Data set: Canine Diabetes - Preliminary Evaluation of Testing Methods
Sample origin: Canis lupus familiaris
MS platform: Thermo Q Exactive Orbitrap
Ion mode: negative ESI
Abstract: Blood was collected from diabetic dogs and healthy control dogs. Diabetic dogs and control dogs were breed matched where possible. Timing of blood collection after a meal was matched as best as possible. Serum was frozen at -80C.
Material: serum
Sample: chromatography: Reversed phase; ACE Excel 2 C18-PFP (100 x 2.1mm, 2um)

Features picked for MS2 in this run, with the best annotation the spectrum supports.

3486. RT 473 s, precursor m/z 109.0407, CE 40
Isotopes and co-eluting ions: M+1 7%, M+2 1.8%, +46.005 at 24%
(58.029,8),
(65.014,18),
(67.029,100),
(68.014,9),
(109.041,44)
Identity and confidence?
C5H5N2O-; most likely C5H6N2O as [M-H]-. No structure assigned.
Fragment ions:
  109.041: C5H5N2O- precursor
  68.014: C3H2NO-
  67.029: C3H3N2-
  65.014: C3HN2-
Possible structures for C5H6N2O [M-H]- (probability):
  1-Acetylimidazole, CC(=O)n1ccnc1: 8%
  1-(2H-imidazol-2-yl)ethanone, CC(=O)C1N=CC=N1: 7%
  N-[(Z)-2-cyanoethenyl]acetamide, CC(=O)NC=CC#N: 5%
  1-(1H-pyrazol-5-yl)ethanone, CC(=O)c1ccn[nH]1: 4%
  1-(1H-imidazol-5-yl)ethenol, C=C(O)c1cnc[nH]1: 4%
  not listed: 72%

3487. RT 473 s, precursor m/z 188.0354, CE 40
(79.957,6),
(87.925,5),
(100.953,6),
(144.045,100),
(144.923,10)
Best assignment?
C10H6NO3-; most likely C10H7NO3 as [M-H]-. No structure assigned.
Fragment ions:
  144.045: C9H6NO-
Possible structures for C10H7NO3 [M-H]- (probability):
  Kynurenic acid, O=C(O)c1cc(=O)c2ccccc2[nH]1: 17%
  alpha-cyano-4-hydroxycinnamic acid, N#CC(=Cc1ccc(O)cc1)C(=O)O: 6%
  2-cyano-3-(3-hydroxyphenyl)-2-propenoic acid, N#CC(=Cc1cccc(O)c1)C(=O)O: 3%
  not listed: 74%

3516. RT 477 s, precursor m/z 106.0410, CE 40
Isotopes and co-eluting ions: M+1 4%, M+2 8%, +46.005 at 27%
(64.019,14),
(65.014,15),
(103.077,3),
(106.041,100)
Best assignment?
C5H4N3-; most likely C5H5N3 as [M-H]-. No structure assigned.
Fragment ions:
  106.041: C5H4N3- precursor
  65.014: C3HN2-
  64.019: C4H2N-
Possible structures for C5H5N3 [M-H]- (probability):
  5H-imidazo[1,2-b]pyrazole, c1cn2[nH]ccc2n1: 14%
  not listed: 86%
